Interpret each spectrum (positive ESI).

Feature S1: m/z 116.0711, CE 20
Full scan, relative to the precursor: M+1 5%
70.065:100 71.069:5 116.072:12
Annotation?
Composition C5H10NO2+; not identified further. Likely class: Carboxylic acids and derivatives. Possibly formed in the source. Estimated probability 1.00. RT = 540 s.
Peaks:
  70.065 C4H8N+
  116.072 precursor

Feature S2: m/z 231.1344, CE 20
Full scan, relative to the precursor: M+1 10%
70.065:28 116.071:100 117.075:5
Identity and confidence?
Composition C10H19N2O4+; not identified further. Likely class: Carboxylic acids and derivatives. Estimated probability 1.00. RT = 541 s.
Peaks:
  70.065 C4H8N+
  116.071 C5H10NO2+

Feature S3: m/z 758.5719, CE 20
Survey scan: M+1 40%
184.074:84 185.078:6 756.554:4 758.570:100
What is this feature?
[M+H]+ of PC 34:2, C42H80NO8P. Estimated probability 0.97. RT = 458 s.
Peaks:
  184.074 C5H15NO4P+
  758.570 precursor

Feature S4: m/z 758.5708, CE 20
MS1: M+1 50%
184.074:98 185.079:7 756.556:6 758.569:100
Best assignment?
Likely formula C42H80NO8P ([M+H]+, ion C42H81NO8P+). Estimated probability 0.91. RT = 501 s.
Peaks:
  184.074 C5H15NO4P+
  758.569 precursor

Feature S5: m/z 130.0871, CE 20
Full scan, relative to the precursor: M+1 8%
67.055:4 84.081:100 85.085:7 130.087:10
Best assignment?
Likely formula C6H11NO2 ([M+H]+, ion C6H12NO2+). Likely class: Carboxylic acids and derivatives. Estimated probability 0.99. RT = 500 s.
Peaks:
  84.081 C5H10N+
  130.087 precursor

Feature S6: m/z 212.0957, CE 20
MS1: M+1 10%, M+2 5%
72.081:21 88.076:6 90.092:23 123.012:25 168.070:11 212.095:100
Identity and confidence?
Composition C7H18NO4S+; not identified further. Estimated probability 1.00. RT = 537 s.
Peaks:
  72.081 C4H10N+
  88.076 C4H10NO+
  90.092 C4H12NO+
  123.012 C3H7O3S+
  168.070 C5H14NO3S+
  212.095 precursor
Chance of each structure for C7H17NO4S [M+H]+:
  C[N+](C)(CCO)CCCS(=O)(=O)[O-] 30%
  something else 70%

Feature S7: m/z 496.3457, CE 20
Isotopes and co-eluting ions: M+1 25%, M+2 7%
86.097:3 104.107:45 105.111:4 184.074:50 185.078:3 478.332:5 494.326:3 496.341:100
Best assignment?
Composition C24H51NO7P+; not identified further. Likely class: Glycerophospholipids. Estimated probability 0.99. RT = 504 s.
Peaks:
  86.097 C5H12N+
  104.107 C5H14NO+
  184.074 C5H15NO4P+
  478.332 C24H49NO6P+
  496.341 precursor

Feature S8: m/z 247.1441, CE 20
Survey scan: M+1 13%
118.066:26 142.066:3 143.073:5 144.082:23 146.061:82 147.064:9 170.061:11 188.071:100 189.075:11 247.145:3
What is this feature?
Composition C14H19N2O2+; not identified further. Estimated probability 1.00. RT = 435 s.
Peaks:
  118.066 C8H8N+
  144.082 C10H10N+
  146.061 C9H8NO+
  170.061 C11H8NO+
  188.071 C11H10NO2+
  247.145 precursor

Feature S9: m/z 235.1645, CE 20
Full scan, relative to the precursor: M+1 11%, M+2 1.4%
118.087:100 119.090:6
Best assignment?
Composition C10H23N2O4+; not identified further. Likely class: Carboxylic acids and derivatives. Estimated probability 0.97. RT = 492 s.
Peaks:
  118.087 C5H12NO2+

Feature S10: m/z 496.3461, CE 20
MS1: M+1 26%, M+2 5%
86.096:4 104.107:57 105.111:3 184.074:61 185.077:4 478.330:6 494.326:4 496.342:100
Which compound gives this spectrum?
Composition C24H51NO7P+; not identified further. Likely class: Glycerophospholipids. Estimated probability 0.99. RT = 455 s.
Peaks:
  86.096 C5H12N+
  104.107 C5H14NO+
  184.074 C5H15NO4P+
  478.330 C24H49NO6P+
  496.342 precursor

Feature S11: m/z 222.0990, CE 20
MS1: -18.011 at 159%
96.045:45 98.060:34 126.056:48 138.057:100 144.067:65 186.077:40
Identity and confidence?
Likely formula C8H15NO6 ([M+H]+, ion C8H16NO6+). Likely class: Organooxygen compounds. Estimated probability 0.94. RT = 488 s.
Peaks:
  96.045 C5H6NO+
  98.060 C5H8NO+
  126.056 C6H8NO2+
  138.057 C7H8NO2+
  144.067 C6H10NO3+
  186.077 C8H12NO4+
Chance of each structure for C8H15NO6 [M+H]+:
  N-acetylglucosamine, CC(=O)NC1C(O)OC(CO)C(O)C1O 36%
  N-Acetyl-D-Mannosamine, CC(=O)NC(C=O)C(O)C(O)C(O)CO 11%
  CC(=O)NC(C(=O)C(O)CO)C(O)CO 4%
  something else 49%

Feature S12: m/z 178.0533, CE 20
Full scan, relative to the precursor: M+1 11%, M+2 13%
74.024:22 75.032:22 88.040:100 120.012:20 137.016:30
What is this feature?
[M+H]+ of 2-amino-3-prop-2-enylsulfinylpropanoic acid (C6H11NO3S); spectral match. C=CCS(=O)CC(N)C(=O)O. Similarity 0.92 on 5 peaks. RT = 530 s.
Peaks:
  74.024 C2H4NO2+
  88.040 C3H6NO2+
  120.012 C3H6NO2S+

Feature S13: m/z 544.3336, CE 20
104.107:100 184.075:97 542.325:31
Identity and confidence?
Composition C26H52NNaO7P+; not identified further. Likely class: Glycerophospholipids. This ion alone may not settle the call. Estimated probability 0.98. RT = 440 s.
Peaks:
  104.107 C5H14NO+

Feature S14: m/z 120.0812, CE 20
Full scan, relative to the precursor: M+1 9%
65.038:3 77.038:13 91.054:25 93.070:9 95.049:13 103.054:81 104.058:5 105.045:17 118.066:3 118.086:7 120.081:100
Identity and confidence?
Composition C8H10N+; not identified further. Possibly formed in the source. Estimated probability 1.00. RT = 534 s.
Peaks:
  65.038 C5H5+
  77.038 C6H5+
  91.054 C7H7+
  93.070 C7H9+
  103.054 C8H7+
  120.081 precursor

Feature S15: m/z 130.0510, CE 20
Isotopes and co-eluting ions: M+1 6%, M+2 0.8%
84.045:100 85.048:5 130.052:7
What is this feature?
Composition C5H8NO3+; not identified further. Estimated probability 0.98. RT = 461 s.
Peaks:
  84.045 C4H6NO+
  130.052 precursor
Chance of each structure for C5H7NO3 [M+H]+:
  Pyroglutamic acid, O=C1CCC(C(=O)O)N1 13%
  4-Oxoproline, O=C1CNC(C(=O)O)C1 7%
  3,4-dihydro-2H-1,4-oxazine-3-carboxylic acid, O=C(O)C1COC=CN1 6%
  something else 74%

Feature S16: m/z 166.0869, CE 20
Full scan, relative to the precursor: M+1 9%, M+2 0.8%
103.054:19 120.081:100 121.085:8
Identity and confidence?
[M+H]+, C9H11NO2, NC(Cc1ccccc1)C(=O)O, Phenylalanine [level 2]. Compound class: Organic acids and derivatives / Carboxylic acids and derivatives. RT = 534 s.
Peaks:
  103.054 C8H7+
  120.081 C8H10N+

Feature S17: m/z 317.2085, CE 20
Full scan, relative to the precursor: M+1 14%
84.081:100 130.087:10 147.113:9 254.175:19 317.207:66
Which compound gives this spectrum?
Likely formula C15H28N2O5 ([M+H]+, ion C15H29N2O5+). Likely class: Carboxylic acids and derivatives. Estimated probability 0.99. RT = 503 s.
Peaks:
  84.081 C5H10N+
  130.087 C6H12NO2+
  147.113 C6H15N2O2+
  254.175 C14H24NO3+
  317.207 precursor
Chance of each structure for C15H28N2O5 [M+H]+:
  9-[[(5S)-5-amino-5-carboxypentyl]amino]-9-oxononanoic acid, NC(CCCCNC(=O)CCCCCCCC(=O)O)C(=O)O 34%
  9-[[(1S)-5-amino-1-carboxypentyl]amino]-9-oxononanoic acid, NCCCCC(NC(=O)CCCCCCCC(=O)O)C(=O)O (in silico) 13%
  something else 53%

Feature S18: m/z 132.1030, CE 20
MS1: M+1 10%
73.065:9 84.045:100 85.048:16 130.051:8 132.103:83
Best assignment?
Composition C6H14NO2+; not identified further. Estimated probability 0.93. RT = 467 s.
Peaks:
  73.065 C4H9O+
  84.045 C4H6NO+
  132.103 precursor
Chance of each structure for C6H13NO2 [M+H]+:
  Leucine, CC(C)CC(N)C(=O)O 13%
  Aminocaproic acid, NCCCCCC(=O)O 6%
  Isoleucine, CCC(C)C(N)C(=O)O 5%
  something else 76%

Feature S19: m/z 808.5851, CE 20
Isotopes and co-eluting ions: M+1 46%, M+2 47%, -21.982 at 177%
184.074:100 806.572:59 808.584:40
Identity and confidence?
Composition C44H84NNaO8P+; not identified further. Likely class: Glycerophospholipids. This ion alone may not settle the call. Estimated probability 0.98. RT = 450 s

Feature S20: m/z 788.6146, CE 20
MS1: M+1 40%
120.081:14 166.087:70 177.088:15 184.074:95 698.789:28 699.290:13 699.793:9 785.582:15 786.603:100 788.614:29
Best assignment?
phosphatidylcholine; PC 36:1; C44H86NO8P; [M+H]+. RT = 544 s.
Peaks:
  120.081 C8H10N+
  166.087 C9H12NO2+
  184.074 C5H15NO4P+
  788.614 precursor

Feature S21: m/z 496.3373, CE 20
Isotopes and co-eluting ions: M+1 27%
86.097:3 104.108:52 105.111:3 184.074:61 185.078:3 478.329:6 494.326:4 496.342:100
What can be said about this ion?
[M]+ of LPC 16:0, C24H51NO7P; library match, given at the level the spectrum supports. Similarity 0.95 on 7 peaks. RT = 451 s.
Peaks:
  86.097 C5H12N+
  104.108 C5H14NO+
  478.329 C24H49NO6P+
  496.342 precursor

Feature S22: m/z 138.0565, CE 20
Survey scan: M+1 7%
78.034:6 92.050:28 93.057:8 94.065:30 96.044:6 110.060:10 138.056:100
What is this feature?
Composition C7H8NO2+; not identified further. Estimated probability 1.00. RT = 517 s.
Peaks:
  78.034 C5H4N+
  92.050 C6H6N+
  94.065 C6H8N+
  96.044 C5H6NO+
  110.060 C6H8NO+
  138.056 precursor

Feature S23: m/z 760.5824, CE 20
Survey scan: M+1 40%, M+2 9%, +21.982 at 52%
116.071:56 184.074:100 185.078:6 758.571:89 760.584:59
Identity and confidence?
Lipid: PC 34:1 (C42H82NO8P, [M+H]+). RT = 542 s.
Peaks:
  116.071 C5H10NO2+
  184.074 C5H15NO4P+
  760.584 precursor

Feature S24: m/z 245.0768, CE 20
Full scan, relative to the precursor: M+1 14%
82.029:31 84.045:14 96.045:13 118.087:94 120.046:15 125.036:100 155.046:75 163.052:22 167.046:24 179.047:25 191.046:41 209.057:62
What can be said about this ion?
Tentative: Pseudouridine (C9H12N2O6, [M+H]+), O1C(CO)C(O)C(O)C1c1cnc(O)nc1O, or a close isomer. (Nucleosides, nucleotides, and analogues > Nucleoside and nucleotide analogues). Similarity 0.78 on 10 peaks. RT = 494 s.
Peaks:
  82.029 C4H4NO+
  84.045 C4H6NO+
  96.045 C5H6NO+
  120.046 C7H6NO+
  125.036 C5H5N2O2+
  155.046 C6H7N2O3+
  163.052 C8H7N2O2+
  167.046 C7H7N2O3+
  179.047 C8H7N2O3+
  191.046 C9H7N2O3+
  209.057 C9H9N2O4+

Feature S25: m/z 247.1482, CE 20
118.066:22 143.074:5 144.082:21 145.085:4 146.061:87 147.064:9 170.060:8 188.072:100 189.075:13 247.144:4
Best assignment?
Composition C14H19N2O2+; not identified further. Likely class: Carboxylic acids and derivatives. Estimated probability 1.00. RT = 437 s.
Peaks:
  118.066 C8H8N+
  144.082 C10H10N+
  146.061 C9H8NO+
  170.060 C11H8NO+
  188.072 C11H10NO2+
  247.144 precursor

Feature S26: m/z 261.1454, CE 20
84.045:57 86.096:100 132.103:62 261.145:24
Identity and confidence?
Likely formula C11H20N2O5 ([M+H]+, ion C11H21N2O5+). Likely class: Carboxylic acids and derivatives. Estimated probability 1.00. RT = 511 s.
Peaks:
  84.045 C4H6NO+
  86.096 C5H12N+
  132.103 C6H14NO2+
  261.145 precursor
Chance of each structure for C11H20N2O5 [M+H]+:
  gamma-Glutamylleucine, CC(C)CC(NC(=O)CCC(N)C(=O)O)C(=O)O 19%
  gamma-Glu-Ile, CCC(C)C(NC(=O)CCC(N)C(=O)O)C(=O)O 11%
  Glu-Leu, CC(C)CC(NC(=O)C(N)CCC(=O)O)C(=O)O 9%
  something else 61%

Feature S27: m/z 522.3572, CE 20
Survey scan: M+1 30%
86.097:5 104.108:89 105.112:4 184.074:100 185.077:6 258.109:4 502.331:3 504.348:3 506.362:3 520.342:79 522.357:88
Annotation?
Fragments are those of a lysophosphatidylcholine. Mass fits LPC 18:1, C26H52NO7P, as [M+H]+. RT = 439 s.
Peaks:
  86.097 C5H12N+
  104.108 C5H14NO+
  258.109 C8H21NO6P+
  522.357 precursor

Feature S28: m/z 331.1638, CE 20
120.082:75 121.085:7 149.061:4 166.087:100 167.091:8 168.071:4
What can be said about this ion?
Composition C18H23N2O4+; not identified further. Likely class: Carboxylic acids and derivatives. Estimated probability 1.00. RT = 536 s.
Peaks:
  120.082 C8H10N+
  166.087 C9H12NO2+

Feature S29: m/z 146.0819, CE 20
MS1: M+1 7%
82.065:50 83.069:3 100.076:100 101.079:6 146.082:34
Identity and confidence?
Likely formula C6H11NO3 ([M+H]+, ion C6H12NO3+). Likely class: Carboxylic acids and derivatives. Estimated probability 0.99. RT = 524 s.
Peaks:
  82.065 C5H8N+
  100.076 C5H10NO+
  146.082 precursor
Chance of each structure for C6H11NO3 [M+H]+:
  CN1CC(O)CC1C(=O)O 30%
  O=C(O)C1CCC(O)CN1 9%
  something else 61%

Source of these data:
Source: Homo sapiens
Mass spectrometer: Bruker Impact II QqTOF
Preparation in this study: Serum extracted with methanol and methyl tert-butyl ether, polar phase reconstituted in acetonitrile/water; HILIC (SeQuant ZIC-pHILIC) LC-MS/MS on Bruker Impact II QqTOF, data-dependent acquisition, positive mode.
Run details: method: HILIC; SeQuant ZIC-pHILIC Column; Bruker Impact II QqTOF; clinical group: compensated NAFLD-related cirrhosis; material: serum; chromatography: HILIC; SeQuant ZIC-pHILIC Column
Project: Cirrhosis-related metabolomics study
Repository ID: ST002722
